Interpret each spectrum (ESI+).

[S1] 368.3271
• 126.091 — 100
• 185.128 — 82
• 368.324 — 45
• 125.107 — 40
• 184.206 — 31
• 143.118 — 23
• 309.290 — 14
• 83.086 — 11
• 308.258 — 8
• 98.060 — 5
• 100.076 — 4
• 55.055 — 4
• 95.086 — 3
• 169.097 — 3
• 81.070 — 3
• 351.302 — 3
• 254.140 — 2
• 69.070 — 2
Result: C21H42N3O2+; most likely C21H41N3O2 as [M+H]+. No structure assigned. (p = 0.81). Eluted at 298 s.
Assigned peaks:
368.324 C21H42N3O2+ precursor
309.290 C19H37N2O+ loss of C2H5NO
308.258 C19H34NO2+ loss of C2H8N2
185.128 C9H17N2O2+
184.206 C12H26N+
143.118 C7H15N2O+
126.091 C7H12NO+
125.107 C7H13N2+
98.060 C5H8NO+
83.086 C6H11+

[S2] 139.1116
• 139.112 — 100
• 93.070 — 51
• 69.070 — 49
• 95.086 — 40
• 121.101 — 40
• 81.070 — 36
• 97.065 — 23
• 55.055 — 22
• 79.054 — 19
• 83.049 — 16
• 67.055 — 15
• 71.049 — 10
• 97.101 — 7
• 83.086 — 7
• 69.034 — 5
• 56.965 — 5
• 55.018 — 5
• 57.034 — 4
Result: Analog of Perillaldehyde (C=C(C)C1CC=C(C=O)CC1); mass difference -12.0000, -C. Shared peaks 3, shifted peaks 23. Ion C9H15O+, neutral C9H14O. Eluted at 277 s.
Assigned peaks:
139.112 C9H15O+ precursor
97.101 C7H13+ loss of C2H2O
97.065 C6H9O+ loss of C3H6
95.086 C7H11+ loss of C2H4O
93.070 C7H9+ loss of C2H6O
83.086 C6H11+ loss of C3H4O
83.049 C5H7O+ loss of C4H8
81.070 C6H9+ loss of C3H6O
79.054 C6H7+ loss of C3H8O
71.049 C4H7O+ loss of C5H8
69.070 C5H9+ loss of C4H6O
69.034 C4H5O+ loss of C5H10
67.055 C5H7+ loss of C4H8O
57.034 C3H5O+ loss of C6H10
55.055 C4H7+ loss of C5H8O
55.018 C3H3O+ loss of C6H12

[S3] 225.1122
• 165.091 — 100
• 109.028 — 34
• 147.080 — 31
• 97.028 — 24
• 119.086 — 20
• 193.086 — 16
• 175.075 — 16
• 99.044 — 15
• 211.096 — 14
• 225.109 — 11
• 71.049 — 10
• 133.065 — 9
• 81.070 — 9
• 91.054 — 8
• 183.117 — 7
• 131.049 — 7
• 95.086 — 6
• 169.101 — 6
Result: Ion formula C12H17O4+; adduct and structure open. (p = 0.99). Eluted at 287 s.
Assigned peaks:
225.109 C12H17O4+ precursor
211.096 C11H15O4+ loss of CH2
193.086 C11H13O3+ loss of CH4O
175.075 C11H11O2+ loss of CH6O2
165.091 C10H13O2+ loss of C2H4O2
147.080 C10H11O+ loss of C2H6O3
133.065 C9H9O+ loss of C3H8O3
131.049 C9H7O+ loss of C3H10O3
119.086 C9H11+
109.028 C6H5O2+
99.044 C5H7O2+
97.028 C5H5O2+
95.086 C7H11+
91.054 C7H7+
81.070 C6H9+
71.049 C4H7O+

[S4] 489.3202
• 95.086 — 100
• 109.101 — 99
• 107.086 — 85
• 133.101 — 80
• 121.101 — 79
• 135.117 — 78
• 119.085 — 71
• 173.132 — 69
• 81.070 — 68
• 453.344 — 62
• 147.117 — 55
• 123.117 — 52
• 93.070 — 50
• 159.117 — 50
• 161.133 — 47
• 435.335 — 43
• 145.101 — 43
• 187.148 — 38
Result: Ion formula probably C29H45O6+. Another ion of the same compound would help confirm this. (p = 0.82). Eluted at 284 s.
Assigned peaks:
187.148 C14H19+
173.132 C13H17+
119.085 C9H11+
109.101 C8H13+
107.086 C8H11+
95.086 C7H11+
93.070 C7H9+
81.070 C6H9+

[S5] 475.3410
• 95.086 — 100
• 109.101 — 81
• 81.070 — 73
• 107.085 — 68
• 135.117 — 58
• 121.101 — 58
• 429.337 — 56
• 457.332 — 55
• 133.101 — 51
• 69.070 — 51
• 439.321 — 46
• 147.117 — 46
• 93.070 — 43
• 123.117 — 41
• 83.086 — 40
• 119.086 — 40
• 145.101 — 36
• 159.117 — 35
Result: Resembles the [M+H]+ spectrum of Ergosterol peroxide (CC(C)C(C)C=CC(C)C1CCC2C1(C)CCC1C23C=CC2(CC(O)CCC12C)OO3, m/z 429.3363); the precursor differs by +CH2O2. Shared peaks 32, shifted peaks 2. Ion C29H47O5+, neutral C29H46O5. Treat the relationship as a lead only. Eluted at 327 s.
Assigned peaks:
457.332 C29H45O4+ loss of H2O
439.321 C29H43O3+ loss of 2 H2O
119.086 C9H11+
109.101 C8H13+
107.085 C8H11+
95.086 C7H11+
93.070 C7H9+
83.086 C6H11+
81.070 C6H9+
69.070 C5H9+

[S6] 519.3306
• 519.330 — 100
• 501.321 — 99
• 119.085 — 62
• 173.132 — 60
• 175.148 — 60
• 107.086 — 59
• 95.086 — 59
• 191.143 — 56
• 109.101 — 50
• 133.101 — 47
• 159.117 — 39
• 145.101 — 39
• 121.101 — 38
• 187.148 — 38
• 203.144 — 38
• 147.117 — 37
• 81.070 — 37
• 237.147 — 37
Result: Level 4: C30H47O7+. Eluted at 285 s.
Assigned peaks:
519.330 C30H47O7+ precursor
501.321 C30H45O6+ loss of H2O
203.144 C14H19O+
191.143 C13H19O+
187.148 C14H19+
175.148 C13H19+
173.132 C13H17+
119.085 C9H11+
109.101 C8H13+
107.086 C8H11+
95.086 C7H11+
81.070 C6H9+

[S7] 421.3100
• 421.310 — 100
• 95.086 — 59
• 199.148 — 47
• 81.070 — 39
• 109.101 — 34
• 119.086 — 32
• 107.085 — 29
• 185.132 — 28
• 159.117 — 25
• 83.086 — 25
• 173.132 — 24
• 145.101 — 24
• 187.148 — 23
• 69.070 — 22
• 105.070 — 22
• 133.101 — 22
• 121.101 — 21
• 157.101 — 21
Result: Ion formula C29H41O2+; adduct and structure open. (p = 1.00). Eluted at 296 s.
Assigned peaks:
421.310 C29H41O2+ precursor
199.148 C15H19+
187.148 C14H19+
185.132 C14H17+
173.132 C13H17+
157.101 C12H13+
119.086 C9H11+
109.101 C8H13+
107.085 C8H11+
105.070 C8H9+
95.086 C7H11+
83.086 C6H11+
81.070 C6H9+
69.070 C5H9+

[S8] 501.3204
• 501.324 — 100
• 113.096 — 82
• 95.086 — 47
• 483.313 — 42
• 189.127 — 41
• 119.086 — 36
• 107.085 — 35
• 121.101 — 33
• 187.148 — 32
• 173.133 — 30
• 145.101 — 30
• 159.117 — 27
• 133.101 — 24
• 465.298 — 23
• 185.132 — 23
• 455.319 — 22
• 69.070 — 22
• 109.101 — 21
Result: Ion formula C30H45O6+; adduct and structure open. Likely class: Steroids and steroid derivatives. (p = 0.99). Eluted at 275 s.
Chance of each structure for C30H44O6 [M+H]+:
0.11 C=C(C)CCC(=O)C(C)(O)C1C(O)CC2(C)C3CC=C4C(CC(O)C(=O)C4(C)C)C3(C)C(=O)CC12C (in silico)
0.89 something else
Assigned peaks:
501.324 C30H45O6+ precursor
189.127 C13H17O+
187.148 C14H19+
185.132 C14H17+
173.133 C13H17+
119.086 C9H11+
113.096 C7H13O+
109.101 C8H13+
107.085 C8H11+
95.086 C7H11+
69.070 C5H9+

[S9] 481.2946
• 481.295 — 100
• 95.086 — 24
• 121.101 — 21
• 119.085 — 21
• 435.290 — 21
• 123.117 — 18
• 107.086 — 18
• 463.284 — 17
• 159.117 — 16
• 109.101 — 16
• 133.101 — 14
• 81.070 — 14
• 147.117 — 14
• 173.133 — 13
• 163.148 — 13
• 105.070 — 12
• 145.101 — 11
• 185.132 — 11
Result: Ion formula probably C30H41O5+. (p = 0.88). Eluted at 282 s.
Assigned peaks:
481.295 C30H41O5+ precursor
463.284 C30H39O4+ loss of H2O
435.290 C29H39O3+ loss of CH2O2
185.132 C14H17+
173.133 C13H17+
163.148 C12H19+
119.085 C9H11+
109.101 C8H13+
107.086 C8H11+
105.070 C8H9+
95.086 C7H11+
81.070 C6H9+

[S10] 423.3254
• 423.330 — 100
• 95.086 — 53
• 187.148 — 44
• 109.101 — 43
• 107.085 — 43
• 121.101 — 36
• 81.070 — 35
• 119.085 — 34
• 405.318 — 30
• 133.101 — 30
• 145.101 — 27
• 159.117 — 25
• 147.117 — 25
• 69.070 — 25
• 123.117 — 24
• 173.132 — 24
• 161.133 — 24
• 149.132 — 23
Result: Not annotated. Eluted at 292 s.

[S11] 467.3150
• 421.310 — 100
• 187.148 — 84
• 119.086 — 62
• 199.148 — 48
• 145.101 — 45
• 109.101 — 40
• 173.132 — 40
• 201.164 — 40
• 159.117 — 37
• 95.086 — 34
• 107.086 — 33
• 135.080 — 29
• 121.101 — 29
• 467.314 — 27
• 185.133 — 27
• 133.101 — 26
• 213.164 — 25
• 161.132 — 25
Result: Ion formula C30H43O4+; adduct and structure open. (p = 1.00). Eluted at 298 s.
Assigned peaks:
467.314 C30H43O4+ precursor
421.310 C29H41O2+ loss of CH2O2
213.164 C16H21+
201.164 C15H21+
199.148 C15H19+
187.148 C14H19+
185.133 C14H17+
173.132 C13H17+
135.080 C9H11O+
119.086 C9H11+
109.101 C8H13+
107.086 C8H11+
95.086 C7H11+

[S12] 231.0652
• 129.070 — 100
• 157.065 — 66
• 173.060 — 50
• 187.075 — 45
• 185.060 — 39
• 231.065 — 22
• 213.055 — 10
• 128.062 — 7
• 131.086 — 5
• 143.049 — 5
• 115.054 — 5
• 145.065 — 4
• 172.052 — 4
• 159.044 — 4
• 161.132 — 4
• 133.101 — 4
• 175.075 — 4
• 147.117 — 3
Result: Ion formula C13H11O4+; adduct and structure open. (p = 1.00). Eluted at 329 s.
Chance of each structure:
0.29 O=C1OCC2C1Cc1cc3c(cc1C2O)OCO3 as [M+H-H2O]+
0.05 O=C1OCC2Cc3cc4c(cc3C=C12)OCO4 as [M+H]+ (in silico)
0.66 something else
Assigned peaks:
231.065 C13H11O4+ precursor
213.055 C13H9O3+ loss of H2O
187.075 C12H11O2+ loss of CO2
185.060 C12H9O2+ loss of CH2O2
173.060 C11H9O2+ loss of C2H2O2
157.065 C11H9O+ loss of C2H2O3
145.065 C10H9O+ loss of C3H2O3
143.049 C10H7O+ loss of C3H4O3
129.070 C10H9+
115.054 C9H7+

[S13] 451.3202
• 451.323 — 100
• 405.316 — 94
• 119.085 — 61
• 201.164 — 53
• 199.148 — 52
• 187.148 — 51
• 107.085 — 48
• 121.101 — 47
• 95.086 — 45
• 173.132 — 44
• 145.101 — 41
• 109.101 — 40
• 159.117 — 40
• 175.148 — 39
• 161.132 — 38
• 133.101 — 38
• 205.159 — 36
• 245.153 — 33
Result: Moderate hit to Dysolenticin B, CC(C)=CC1C=C(C2CCC3(C)C4=CCC5C(C)(C)C(=O)CCC5(C)C4CCC23C)C(=O)O1; C30H42O3 as [M+H]+. The formula is firmer than the structure. Eluted at 304 s.
Assigned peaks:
451.323 C30H43O3+ precursor
405.316 C29H41O+ loss of CH2O2
201.164 C15H21+
199.148 C15H19+
187.148 C14H19+
175.148 C13H19+
173.132 C13H17+
119.085 C9H11+
107.085 C8H11+

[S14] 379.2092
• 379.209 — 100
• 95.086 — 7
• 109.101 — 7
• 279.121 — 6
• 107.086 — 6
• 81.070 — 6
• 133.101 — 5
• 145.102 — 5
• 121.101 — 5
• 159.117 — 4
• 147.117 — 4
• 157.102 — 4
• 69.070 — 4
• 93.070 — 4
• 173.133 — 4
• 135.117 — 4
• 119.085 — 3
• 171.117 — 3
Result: C19H32NaO6+; most likely C19H32O6 as [M+Na]+. No structure assigned. (p = 0.92). Eluted at 319 s.
Chance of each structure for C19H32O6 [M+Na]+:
0.19 CCCCCC(C=CC1C2CC(OO2)C1CCCCC(=O)OC)OO
0.04 CCC=CCC(OO)C1CC(C=CCCCCCCC(=O)OC)OO1
0.03 CCC1C2CC(OO2)C1C=CC(CCCCCCCC(=O)OC)OO
0.74 something else
Assigned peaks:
379.209 C19H32NaO6+ precursor
279.121 C13H20NaO5+
173.133 C13H17+
171.117 C13H15+
157.102 C12H13+
119.085 C9H11+
109.101 C8H13+
107.086 C8H11+
95.086 C7H11+
93.070 C7H9+
81.070 C6H9+
69.070 C5H9+

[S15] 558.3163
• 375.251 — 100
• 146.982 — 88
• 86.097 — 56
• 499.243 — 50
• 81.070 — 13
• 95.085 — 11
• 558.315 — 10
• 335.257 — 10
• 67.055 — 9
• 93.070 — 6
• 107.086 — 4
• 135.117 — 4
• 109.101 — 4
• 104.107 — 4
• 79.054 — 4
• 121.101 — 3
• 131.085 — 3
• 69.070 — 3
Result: C26H50NNaO8P+; most likely C26H50NO8P as [M+Na]+. No structure assigned. (p = 0.95). Eluted at 295 s.
Assigned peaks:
558.315 C26H50NNaO8P+ precursor
499.243 C23H41NaO8P+ loss of C3H9N
375.251 C21H36NaO4+
335.257 C21H35O3+
146.982 C2H5NaO4P+
109.101 C8H13+
107.086 C8H11+
95.085 C7H11+
93.070 C7H9+
86.097 C5H12N+
81.070 C6H9+
67.055 C5H7+

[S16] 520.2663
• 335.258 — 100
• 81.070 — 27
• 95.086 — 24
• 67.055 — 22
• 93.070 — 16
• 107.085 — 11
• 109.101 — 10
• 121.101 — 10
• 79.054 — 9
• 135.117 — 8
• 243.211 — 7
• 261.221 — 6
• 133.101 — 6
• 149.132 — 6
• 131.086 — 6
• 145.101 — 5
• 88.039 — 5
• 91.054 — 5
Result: Ion formula C24H43NO9P+; adduct and structure open. (p = 0.99). Eluted at 289 s.
Assigned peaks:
335.258 C21H35O3+
261.221 C18H29O+
243.211 C18H27+
149.132 C11H17+
109.101 C8H13+
107.085 C8H11+
95.086 C7H11+
93.070 C7H9+
91.054 C7H7+
88.039 C3H6NO2+
81.070 C6H9+
79.054 C6H7+
67.055 C5H7+

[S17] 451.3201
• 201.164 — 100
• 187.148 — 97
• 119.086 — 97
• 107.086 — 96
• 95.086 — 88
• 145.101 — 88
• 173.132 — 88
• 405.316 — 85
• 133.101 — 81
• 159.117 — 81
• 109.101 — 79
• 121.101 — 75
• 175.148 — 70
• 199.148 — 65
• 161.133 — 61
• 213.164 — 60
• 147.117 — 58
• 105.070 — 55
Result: C30H42O3, [M+H]+: Dysolenticin B or an isomer (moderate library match). CC(C)=CC1C=C(C2CCC3(C)C4=CCC5C(C)(C)C(=O)CCC5(C)C4CCC23C)C(=O)O1. Eluted at 281 s.
Assigned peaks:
405.316 C29H41O+ loss of CH2O2
213.164 C16H21+
201.164 C15H21+
199.148 C15H19+
187.148 C14H19+
175.148 C13H19+
173.132 C13H17+
119.086 C9H11+
107.086 C8H11+

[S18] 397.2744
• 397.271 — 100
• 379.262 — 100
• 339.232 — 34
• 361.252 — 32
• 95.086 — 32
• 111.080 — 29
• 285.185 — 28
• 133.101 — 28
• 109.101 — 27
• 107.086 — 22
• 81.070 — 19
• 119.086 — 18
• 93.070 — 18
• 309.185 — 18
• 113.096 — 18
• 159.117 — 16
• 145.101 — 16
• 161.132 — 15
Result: Ion formula probably C26H37O3+. (p = 0.53). Eluted at 276 s.
Assigned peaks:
397.271 C26H37O3+ precursor
379.262 C26H35O2+ loss of H2O
361.252 C26H33O+ loss of 2 H2O
339.232 C23H31O2+ loss of C3H6O
309.185 C21H25O2+ loss of C5H12O
285.185 C19H25O2+
119.086 C9H11+
113.096 C7H13O+
111.080 C7H11O+
109.101 C8H13+
107.086 C8H11+
95.086 C7H11+
93.070 C7H9+
81.070 C6H9+

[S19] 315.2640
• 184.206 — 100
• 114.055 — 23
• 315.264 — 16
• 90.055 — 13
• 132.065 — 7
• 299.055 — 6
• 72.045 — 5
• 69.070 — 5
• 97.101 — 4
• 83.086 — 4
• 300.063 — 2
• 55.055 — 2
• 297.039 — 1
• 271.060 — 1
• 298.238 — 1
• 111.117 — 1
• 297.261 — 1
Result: Ion formula probably C17H35N2O3+. (p = 0.81). Eluted at 286 s.
Assigned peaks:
315.264 C17H35N2O3+ precursor
184.206 C12H26N+
132.065 C5H10NO3+
114.055 C5H8NO2+
97.101 C7H13+
90.055 C3H8NO2+
83.086 C6H11+
72.045 C3H6NO+
69.070 C5H9+

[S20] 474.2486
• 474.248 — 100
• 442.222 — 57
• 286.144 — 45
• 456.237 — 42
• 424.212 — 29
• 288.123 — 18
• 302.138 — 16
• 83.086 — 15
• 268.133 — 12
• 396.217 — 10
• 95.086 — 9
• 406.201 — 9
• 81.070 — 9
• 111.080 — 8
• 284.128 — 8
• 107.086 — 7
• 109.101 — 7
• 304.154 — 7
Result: Ion formula C26H36NO7+; adduct and structure open. (p = 0.99). Eluted at 292 s.
Assigned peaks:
474.248 C26H36NO7+ precursor
456.237 C26H34NO6+ loss of H2O
442.222 C25H32NO6+ loss of CH4O
424.212 C25H30NO5+ loss of CH6O2
406.201 C25H28NO4+ loss of CH8O3
396.217 C24H30NO4+ loss of C2H6O3
304.154 C17H22NO4+
302.138 C17H20NO4+
288.123 C16H18NO4+
286.144 C17H20NO3+
284.128 C17H18NO3+
268.133 C17H18NO2+
111.080 C7H11O+
109.101 C8H13+
107.086 C8H11+
95.086 C7H11+
83.086 C6H11+
81.070 C6H9+

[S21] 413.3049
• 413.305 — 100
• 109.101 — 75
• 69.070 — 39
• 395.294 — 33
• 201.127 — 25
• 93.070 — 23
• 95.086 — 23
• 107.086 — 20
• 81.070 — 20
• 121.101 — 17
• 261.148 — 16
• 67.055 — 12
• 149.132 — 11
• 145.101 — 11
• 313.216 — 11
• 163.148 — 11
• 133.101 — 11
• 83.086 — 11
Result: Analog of Ergosterol peroxide (CC(C)C(C)C=CC(C)C1CCC2C1(C)CCC1C23C=CC2(CC(O)CCC12C)OO3); mass difference -16.0313, -CH4. (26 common, 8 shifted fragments) Ion C27H41O3+, neutral C27H40O3. The formula is firmer than the structure. Eluted at 280 s.
Assigned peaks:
413.305 C27H41O3+ precursor
395.294 C27H39O2+ loss of H2O
163.148 C12H19+
149.132 C11H17+
109.101 C8H13+
107.086 C8H11+
95.086 C7H11+
93.070 C7H9+
83.086 C6H11+
81.070 C6H9+
69.070 C5H9+
67.055 C5H7+

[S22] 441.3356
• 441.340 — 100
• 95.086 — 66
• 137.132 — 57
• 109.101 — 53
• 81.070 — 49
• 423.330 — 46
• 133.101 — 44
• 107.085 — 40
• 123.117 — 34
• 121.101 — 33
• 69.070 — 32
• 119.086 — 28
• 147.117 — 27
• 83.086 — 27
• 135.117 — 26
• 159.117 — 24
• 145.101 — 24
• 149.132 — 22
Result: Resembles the [M+H]+ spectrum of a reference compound (CC(=CCCC(C)C1CCC2(C)C3=CCC4C(C)(C)C(=O)CCC4(C)C3CCC12C)C(=O)O, m/z 455.3520); the precursor differs by -CH2. 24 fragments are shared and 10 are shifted. So [M+H]+ of C29H44O3. Suggests one CH2 fewer (demethylated form or lower homolog). The scaffold is a hypothesis. Eluted at 304 s.
Assigned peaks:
441.340 C29H45O3+ precursor
149.132 C11H17+
137.132 C10H17+
119.086 C9H11+
109.101 C8H13+
107.085 C8H11+
95.086 C7H11+
83.086 C6H11+
81.070 C6H9+
69.070 C5H9+

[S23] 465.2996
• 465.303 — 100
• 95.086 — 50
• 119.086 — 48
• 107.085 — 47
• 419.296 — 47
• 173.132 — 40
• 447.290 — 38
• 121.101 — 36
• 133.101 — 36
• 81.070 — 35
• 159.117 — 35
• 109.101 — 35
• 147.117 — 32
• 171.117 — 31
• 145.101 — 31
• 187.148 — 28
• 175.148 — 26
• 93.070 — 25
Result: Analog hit: a known compound | CC1(C(=O)O)CCC2(C)CCC3(C)C(=C2C1)CC(=O)C1C2(C)CCC(=O)C(C)(C)C2CCC13C | [M+H]+ | delta -4.0313 | -H4. 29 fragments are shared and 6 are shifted. Formula C30H40O4, [M+H]+. Suggests four fewer hydrogens (two more double bonds or rings). The link is tentative. Eluted at 276 s.
Assigned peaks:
465.303 C30H41O4+ precursor
447.290 C30H39O3+ loss of H2O
419.296 C29H39O2+ loss of CH2O2
187.148 C14H19+
175.148 C13H19+
173.132 C13H17+
171.117 C13H15+
119.086 C9H11+
109.101 C8H13+
107.085 C8H11+
95.086 C7H11+
93.070 C7H9+
81.070 C6H9+

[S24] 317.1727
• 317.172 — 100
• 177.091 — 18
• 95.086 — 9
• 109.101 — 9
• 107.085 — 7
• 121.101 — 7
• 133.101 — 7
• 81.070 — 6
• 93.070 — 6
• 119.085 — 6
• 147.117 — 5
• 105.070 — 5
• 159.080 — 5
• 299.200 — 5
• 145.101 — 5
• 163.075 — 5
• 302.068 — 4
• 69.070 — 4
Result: Ion formula C17H26NaO4+; adduct and structure open. Another ion of the same compound would help confirm this. (p = 0.92). Eluted at 317 s.
Assigned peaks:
317.172 C17H26NaO4+ precursor
177.091 C11H13O2+
163.075 C10H11O2+
159.080 C11H11O+
119.085 C9H11+
109.101 C8H13+
107.085 C8H11+
105.070 C8H9+
95.086 C7H11+
93.070 C7H9+
81.070 C6H9+
69.070 C5H9+

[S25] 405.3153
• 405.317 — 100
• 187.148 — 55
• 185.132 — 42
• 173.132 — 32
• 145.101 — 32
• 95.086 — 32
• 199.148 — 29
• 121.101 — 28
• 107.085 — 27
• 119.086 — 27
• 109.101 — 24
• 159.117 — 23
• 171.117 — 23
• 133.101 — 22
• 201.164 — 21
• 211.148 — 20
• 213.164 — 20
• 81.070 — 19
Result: Ion formula C29H41O+; adduct and structure open. (p = 0.93). Eluted at 277 s.
Assigned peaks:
405.317 C29H41O+ precursor
213.164 C16H21+
211.148 C16H19+
201.164 C15H21+
199.148 C15H19+
187.148 C14H19+
185.132 C14H17+
173.132 C13H17+
171.117 C13H15+
119.086 C9H11+
109.101 C8H13+
107.085 C8H11+
95.086 C7H11+
81.070 C6H9+

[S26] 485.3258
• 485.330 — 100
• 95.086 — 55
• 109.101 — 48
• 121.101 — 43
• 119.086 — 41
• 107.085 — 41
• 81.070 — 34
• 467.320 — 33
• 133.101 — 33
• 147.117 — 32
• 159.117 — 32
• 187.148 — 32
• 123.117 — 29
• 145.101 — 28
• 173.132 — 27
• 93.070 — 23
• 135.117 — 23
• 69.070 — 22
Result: Level 3: related to the [M+H-H2O]+ ion of enoxolone, CC1(C(=O)O)CCC2(C)CCC3(C)C(=CC(=O)C4C5(C)CCC(O)C(C)(C)C5CCC43C)C2C1, with +O2 (+31.9898 Da). 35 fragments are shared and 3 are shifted. Ion formula C30H45O5+. Reads as two more oxygens. Treat the relationship as a lead only. Eluted at 312 s.
Assigned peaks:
485.330 C30H45O5+ precursor
187.148 C14H19+
173.132 C13H17+
119.086 C9H11+
109.101 C8H13+
107.085 C8H11+
95.086 C7H11+
93.070 C7H9+
81.070 C6H9+
69.070 C5H9+

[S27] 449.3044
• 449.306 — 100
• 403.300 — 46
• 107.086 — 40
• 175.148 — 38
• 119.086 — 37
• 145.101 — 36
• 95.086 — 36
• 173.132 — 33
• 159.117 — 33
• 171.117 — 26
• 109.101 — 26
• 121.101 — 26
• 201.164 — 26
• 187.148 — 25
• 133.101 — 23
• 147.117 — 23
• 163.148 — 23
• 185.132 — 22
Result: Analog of Dysolenticin B (CC(C)=CC1C=C(C2CCC3(C)C4=CCC5C(C)(C)C(=O)CCC5(C)C4CCC23C)C(=O)O1); mass difference -2.0157, -H2. (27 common, 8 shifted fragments) Ion C30H41O3+, neutral C30H40O3. Treat the relationship as a lead only. Eluted at 284 s.
Assigned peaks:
449.306 C30H41O3+ precursor
403.300 C29H39O+ loss of CH2O2
201.164 C15H21+
187.148 C14H19+
185.132 C14H17+
175.148 C13H19+
173.132 C13H17+
171.117 C13H15+
163.148 C12H19+
119.086 C9H11+
107.086 C8H11+

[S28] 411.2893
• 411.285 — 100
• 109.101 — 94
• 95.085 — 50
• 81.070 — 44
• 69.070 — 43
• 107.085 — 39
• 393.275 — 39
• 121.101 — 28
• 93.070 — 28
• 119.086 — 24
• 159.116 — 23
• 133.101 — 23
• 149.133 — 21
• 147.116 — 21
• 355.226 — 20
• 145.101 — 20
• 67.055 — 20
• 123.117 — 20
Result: Level 3: related to the [M+H-H2O]+ ion of enoxolone, CC1(C(=O)O)CCC2(C)CCC3(C)C(=CC(=O)C4C5(C)CCC(O)C(C)(C)C5CCC43C)C2C1, with -C3H6 (-42.0470 Da). (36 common, 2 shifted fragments) Ion formula C27H39O3+. Treat the relationship as a lead only. Eluted at 292 s.
Assigned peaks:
411.285 C27H39O3+ precursor
149.133 C11H17+
119.086 C9H11+
109.101 C8H13+
107.085 C8H11+
95.085 C7H11+
93.070 C7H9+
81.070 C6H9+
69.070 C5H9+
67.055 C5H7+

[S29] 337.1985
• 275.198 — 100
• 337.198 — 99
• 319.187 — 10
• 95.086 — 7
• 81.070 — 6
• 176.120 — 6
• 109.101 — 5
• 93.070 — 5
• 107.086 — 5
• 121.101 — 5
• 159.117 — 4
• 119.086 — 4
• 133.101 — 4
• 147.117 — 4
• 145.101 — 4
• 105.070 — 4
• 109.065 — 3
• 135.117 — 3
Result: C17H30NaO5+; most likely C17H30O5 as [M+Na]+. No structure assigned. (p = 0.93). Eluted at 273 s.
Assigned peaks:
337.198 C17H30NaO5+ precursor
319.187 C17H28NaO4+ loss of H2O
275.198 C16H28NaO2+ loss of CH2O3
119.086 C9H11+
109.101 C8H13+
107.086 C8H11+
95.086 C7H11+
93.070 C7H9+
81.070 C6H9+

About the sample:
Source given for the study: environmental samples
Acquired on: Q Exactive
Method: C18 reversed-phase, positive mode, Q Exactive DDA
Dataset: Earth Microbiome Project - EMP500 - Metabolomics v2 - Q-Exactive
